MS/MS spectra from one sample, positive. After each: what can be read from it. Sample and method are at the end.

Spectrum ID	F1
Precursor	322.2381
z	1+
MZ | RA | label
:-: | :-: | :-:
322.2391 | 73 | C19H32NO3+ (precursor)
305.2687 | 30 | 
304.2361 | 69 | 
276.2422 | 11 | 
199.1695 | 19 | C12H23O2+
185.8887 | 15 | 
163.1121 | 11 | C11H15O+
151.0967 | 66 | 
133.0859 | 21 | 
95.0859 | 14 | C7H11+
89.0596 | 40 | 
87.0443 | 100 | C4H7O2+
85.1015 | 43 | C6H13+
83.0855 | 12 | C6H11+
ID: Ion C19H32NO3+, likely [M+NH4]+ of C19H28O3; structure open. Eluted at 10.3 min.

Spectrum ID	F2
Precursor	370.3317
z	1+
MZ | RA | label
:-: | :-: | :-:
352.3214 | 20 | C22H42NO2+
335.2947 | 76 | C22H39O2+
317.2842 | 24 | C22H37O+
161.1327 | 19 | C12H17+
135.1170 | 19 | C10H15+
123.1169 | 26 | C9H15+
121.1014 | 20 | C9H13+
109.1013 | 56 | C8H13+
107.0857 | 17 | C8H11+
97.1013 | 27 | C7H13+
95.0857 | 100 | C7H11+
93.0701 | 16 | C7H9+
83.0858 | 31 | C6H11+
81.0702 | 81 | C6H9+
ID: Ion C22H44NO3+, likely [M+H]+ of C22H43NO3; structure open. Eluted at 10.4 min.

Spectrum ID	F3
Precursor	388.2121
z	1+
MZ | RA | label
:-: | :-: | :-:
163.0757 | 100 | C10H11O2+
105.0337 | 32 | C7H5O+
91.0542 | 4 | 
ID: Ion formula C22H30NO5+; adduct and structure open. Eluted at 10.4 min.

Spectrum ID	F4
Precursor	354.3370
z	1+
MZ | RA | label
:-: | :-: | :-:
354.3376 | 44 | C22H44NO2+ (precursor)
337.3093 | 27 | 
319.2987 | 52 | 
301.2891 | 22 | C22H37+
135.1174 | 26 | C10H15+
125.1327 | 21 | C9H17+
123.1168 | 28 | C9H15+
121.1012 | 24 | C9H13+
111.1170 | 65 | C8H15+
109.1014 | 42 | C8H13+
97.1013 | 98 | C7H13+
95.0856 | 59 | C7H11+
83.0857 | 100 | C6H11+
81.0701 | 58 | C6H9+
ID: Ion formula C22H44NO2+; adduct and structure open. Eluted at 11.0 min.

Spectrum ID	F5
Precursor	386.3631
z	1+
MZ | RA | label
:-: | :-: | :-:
368.3528 | 66 | C23H46NO2+
336.3266 | 100 | C22H42NO+
319.2999 | 79 | C22H39O+
301.2896 | 30 | C22H37+
135.1168 | 17 | C10H15+
133.1015 | 18 | C10H13+
123.1169 | 20 | C9H15+
121.1013 | 19 | C9H13+
111.1170 | 26 | C8H15+
109.1014 | 34 | C8H13+
97.1014 | 47 | C7H13+
95.0856 | 51 | C7H11+
83.0858 | 55 | C6H11+
81.0702 | 48 | C6H9+
ID: Ion C23H48NO3+, likely [M+H]+ of C23H47NO3; structure open. Class: Fatty Acyls. Eluted at 10.8 min.

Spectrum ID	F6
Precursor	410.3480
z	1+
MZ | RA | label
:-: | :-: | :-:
393.3204 | 15 | C21H45O6+
309.2794 | 32 | C20H37O2+
273.2422 | 8 | 
239.1491 | 43 | C10H23O6+
229.2164 | 8 | 
210.1862 | 7 | C13H24NO+
177.1125 | 6 | 
151.0966 | 6 | C6H15O4+
133.0861 | 50 | 
131.1069 | 7 | C7H15O2+
98.0967 | 15 | 
89.0599 | 100 | 
85.1014 | 42 | C6H13+
83.0858 | 7 | C6H11+
ID: Ion C21H48NO6+, likely [M+NH4]+ of C21H44O6; structure open. Class: Organooxygen compounds. Eluted at 10.5 min.
Chance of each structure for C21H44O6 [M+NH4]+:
- 2-[2-[2-[2-(2-undecoxyethoxy)ethoxy]ethoxy]ethoxy]ethanol, CCCCCCCCCCCOCCOCCOCCOCCOCCO 0.22
- CCCCCCCCCC(C)OCCOCCOCCOCCOCCO 0.13
- none of these 0.65

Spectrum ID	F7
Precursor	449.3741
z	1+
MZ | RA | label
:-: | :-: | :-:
229.1808 | 3 | 
228.1963 | 100 | C13H26NO2+
211.1695 | 9 | C13H23O2+
193.1586 | 24 | C13H21O+
175.1485 | 29 | C13H19+
151.1487 | 4 | C11H19+
140.0379 | 9 | 
133.1012 | 3 | 
119.0861 | 4 | 
109.1014 | 10 | C8H13+
97.1011 | 4 | 
95.0857 | 11 | C7H11+
83.0858 | 6 | C6H11+
81.0702 | 5 | C6H9+
ID: Formula C27H48N2O3 ([M+H]+), rings plus double bonds: 5. No structure assigned. Eluted at 10.8 min.

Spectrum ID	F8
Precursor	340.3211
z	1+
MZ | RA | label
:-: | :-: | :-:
340.3209 | 57 | C21H42NO2+ (precursor)
323.2948 | 22 | C21H39O2+
305.2846 | 53 | C21H37O+
287.2739 | 28 | 
141.1277 | 16 | 
125.1327 | 23 | C9H17+
123.1171 | 30 | C9H15+
121.1014 | 19 | C9H13+
111.1170 | 53 | C8H15+
109.1014 | 35 | C8H13+
97.1014 | 100 | C7H13+
95.0857 | 53 | C7H11+
83.0858 | 82 | C6H11+
81.0701 | 58 | C6H9+
ID: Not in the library, but it fragments like a known compound (NCCCCCCCCCCCCCCCC(=O)C1CCCCC1) offset by +1.9793 = +O -CH2. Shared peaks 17, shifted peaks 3. That gives C21H41NO2 ([M+H]+). The formula is firmer than the structure. Eluted at 10.8 min.

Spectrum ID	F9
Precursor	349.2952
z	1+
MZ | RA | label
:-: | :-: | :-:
349.2950 | 5 | C19H41O5+ (precursor)
295.7807 | 5 | 
195.1226 | 30 | C8H19O5+
177.1122 | 6 | 
151.0966 | 6 | C6H15O4+
135.9447 | 4 | 
133.0860 | 38 | 
89.0599 | 100 | 
88.9295 | 4 | 
85.1012 | 23 | C6H13+
ID: Ion C19H41O5+, likely [M+H]+ of C19H40O5; structure open. Class: Organooxygen compounds. Eluted at 10.5 min.
Chance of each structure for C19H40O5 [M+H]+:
- 2-[2-[2-(2-undecoxyethoxy)ethoxy]ethoxy]ethanol, CCCCCCCCCCCOCCOCCOCCOCCO 0.43
- 2-[2-[2-[2-(3-methyldecoxy)ethoxy]ethoxy]ethoxy]ethanol, CCCCCCCC(C)CCOCCOCCOCCOCCO 0.06
- 2-[2-[2-[2-(2-methyldecoxy)ethoxy]ethoxy]ethoxy]ethanol, CCCCCCCCC(C)COCCOCCOCCOCCO 0.05
- 2-[2-[2-[2-(9-methyldecoxy)ethoxy]ethoxy]ethoxy]ethanol, CC(C)CCCCCCCCOCCOCCOCCOCCO 0.04
- 2-[2-[2-[2-(4-methyldecoxy)ethoxy]ethoxy]ethoxy]ethanol, CCCCCCC(C)CCCOCCOCCOCCOCCO 0.03
- none of these 0.39

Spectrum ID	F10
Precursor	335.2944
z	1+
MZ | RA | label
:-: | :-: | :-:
335.2950 | 78 | C22H39O2+ (precursor)
317.2834 | 15 | C22H37O+
137.1324 | 14 | C10H17+
135.1167 | 11 | C10H15+
123.1169 | 33 | C9H15+
121.1013 | 17 | C9H13+
109.1012 | 55 | C8H13+
107.0857 | 12 | C8H11+
97.1013 | 16 | C7H13+
95.0856 | 100 | C7H11+
93.0700 | 9 | C7H9+
83.0859 | 23 | C6H11+
81.0701 | 98 | C6H9+
79.0543 | 11 | C6H7+
ID: Ion formula C22H39O2+; adduct and structure open. Eluted at 10.8 min.

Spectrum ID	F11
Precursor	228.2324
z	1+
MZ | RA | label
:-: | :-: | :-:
228.2326 | 100 | C14H30NO+ (precursor)
210.1683 | 3 | 
193.1591 | 4 | 
175.1483 | 11 | 
133.1013 | 5 | 
116.1069 | 3 | C6H14NO+
109.1013 | 11 | C8H13+
101.1154 | 4 | 
100.1119 | 5 | C6H14N+
97.1011 | 5 | C7H13+
95.0856 | 18 | C7H11+
93.0699 | 3 | C7H9+
83.0858 | 7 | C6H11+
81.0701 | 7 | C6H9+
ID: Ion C14H30NO+, likely [M+H]+ of C14H29NO; structure open. Eluted at 10.6 min.
Chance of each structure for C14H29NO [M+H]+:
- 2-aminotetradec-3-en-1-ol, CCCCCCCCCCC=CC(N)CO 0.26
- none of these 0.74

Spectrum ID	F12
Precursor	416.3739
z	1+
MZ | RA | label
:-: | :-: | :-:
416.3740 | 72 | C24H50NO4+ (precursor)
311.2949 | 72 | C20H39O2+
283.2638 | 5 | C18H35O2+
150.1129 | 4 | 
132.1021 | 100 | C6H14NO2+
114.0915 | 12 | C6H12NO+
88.0759 | 8 | C4H10NO+
ID: Ion formula C24H50NO4+; adduct and structure open. Class: Fatty Acyls. Eluted at 10.3 min.

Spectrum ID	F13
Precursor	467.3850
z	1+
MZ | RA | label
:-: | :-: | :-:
377.3224 | 12 | 
258.2058 | 3 | 
227.2120 | 23 | C13H27N2O+
226.1806 | 4 | C13H24NO2+
210.1855 | 100 | C13H24NO+
209.2024 | 3 | 
95.0857 | 4 | C7H11+
ID: Ion formula C27H51N2O4+; adduct and structure open. Eluted at 10.3 min.

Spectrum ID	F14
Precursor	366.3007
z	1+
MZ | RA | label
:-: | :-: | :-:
349.2737 | 100 | C22H37O3+
348.2898 | 14 | C22H38NO2+
331.2635 | 48 | C22H35O2+
321.2798 | 19 | C21H37O2+
303.2687 | 51 | C21H35O+
179.1432 | 21 | C12H19O+
127.1119 | 19 | C8H15O+
109.1013 | 19 | C8H13+
107.0857 | 13 | C8H11+
95.0857 | 24 | C7H11+
95.0493 | 16 | C6H7O+
89.0599 | 23 | 
85.1014 | 14 | C6H13+
81.0702 | 25 | C6H9+
ID: Ion formula C22H40NO3+; adduct and structure open. Eluted at 10.4 min.

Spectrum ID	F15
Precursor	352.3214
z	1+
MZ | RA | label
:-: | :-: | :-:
352.3245 | 17 | C22H42NO2+ (precursor)
335.2954 | 100 | C22H39O2+
317.2837 | 31 | C22H37O+
137.1323 | 10 | C10H17+
135.1164 | 14 | C10H15+
123.1169 | 24 | C9H15+
121.1014 | 20 | C9H13+
109.1013 | 45 | C8H13+
107.0856 | 12 | C8H11+
97.1014 | 18 | C7H13+
95.0857 | 84 | C7H11+
93.0700 | 15 | C7H9+
83.0858 | 21 | C6H11+
81.0702 | 70 | C6H9+
ID: Ion formula C22H42NO2+; adduct and structure open. Eluted at 10.4 min.

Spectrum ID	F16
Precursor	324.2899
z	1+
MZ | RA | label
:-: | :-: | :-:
324.2910 | 26 | C20H38NO2+ (precursor)
307.2634 | 100 | C20H35O2+
289.2529 | 13 | C20H33O+
147.1171 | 11 | C11H15+
137.1327 | 10 | C10H17+
135.1171 | 9 | C10H15+
123.1170 | 25 | C9H15+
121.1014 | 10 | C9H13+
109.1013 | 64 | C8H13+
107.0857 | 10 | C8H11+
97.1014 | 12 | C7H13+
95.0857 | 92 | C7H11+
83.0858 | 12 | C6H11+
81.0701 | 72 | C6H9+
ID: Ion formula C20H38NO2+; adduct and structure open. Eluted at 10.5 min.

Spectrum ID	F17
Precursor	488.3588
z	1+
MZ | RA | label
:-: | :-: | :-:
471.3322 | 28 | C26H47O7+
359.2070 | 50 | C18H31O7+
314.7827 | 14 | 
277.2168 | 27 | 
233.1903 | 15 | C16H25O+
211.1889 | 44 | 
210.1856 | 39 | C13H24NO+
177.1134 | 13 | 
165.0913 | 29 | C10H13O2+
158.9644 | 13 | 
133.0865 | 47 | 
121.0650 | 39 | C8H9O+
90.9769 | 15 | 
89.0600 | 100 | 
ID: Ion formula C26H50NO7+; adduct and structure open. Class: Benzene and substituted derivatives. Eluted at 10.3 min.

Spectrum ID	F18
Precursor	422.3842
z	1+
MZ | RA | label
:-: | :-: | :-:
422.3804 | 4 | C23H52NO5+ (precursor)
255.2332 | 15 | 
195.1230 | 100 | C8H19O5+
177.1128 | 5 | 
151.0970 | 6 | C6H15O4+
149.0237 | 3 | 
133.0861 | 28 | 
127.1114 | 4 | C8H15O+
107.0701 | 4 | 
89.0598 | 49 | 
ID: Ion C23H52NO5+, likely [M+NH4]+ of C23H48O5; structure open. Eluted at 10.9 min.
Chance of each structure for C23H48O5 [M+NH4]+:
- 2-[2-[2-(2-pentadecoxyethoxy)ethoxy]ethoxy]ethanol, CCCCCCCCCCCCCCCOCCOCCOCCOCCO 0.48
- none of these 0.52

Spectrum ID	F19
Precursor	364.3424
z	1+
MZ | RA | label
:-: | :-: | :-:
364.3429 | 5 | C20H46NO4+ (precursor)
241.2163 | 31 | 
196.1272 | 4 | 
185.1537 | 5 | C11H21O2+
171.9204 | 4 | 
151.0968 | 100 | C6H15O4+
133.0862 | 14 | 
119.0708 | 4 | C5H11O3+
113.0601 | 4 | C6H9O2+
107.0704 | 5 | C4H11O3+
103.0388 | 6 | C4H7O3+
98.9383 | 4 | 
89.0599 | 56 | 
85.1014 | 10 | C6H13+
ID: Ion C20H46NO4+, likely [M+NH4]+ of C20H42O4; structure open. Eluted at 10.7 min.
Chance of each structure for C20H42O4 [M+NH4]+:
- 2-[2-(2-tetradecoxyethoxy)ethoxy]ethanol, CCCCCCCCCCCCCCOCCOCCOCCO 0.59
- none of these 0.41

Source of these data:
Source given for the study: Ocean Environmental Samples
Acquired on: Q Exactive
Study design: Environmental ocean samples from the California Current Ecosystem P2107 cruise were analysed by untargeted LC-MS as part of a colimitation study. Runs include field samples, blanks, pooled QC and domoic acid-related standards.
Method: Q Exactive
Title: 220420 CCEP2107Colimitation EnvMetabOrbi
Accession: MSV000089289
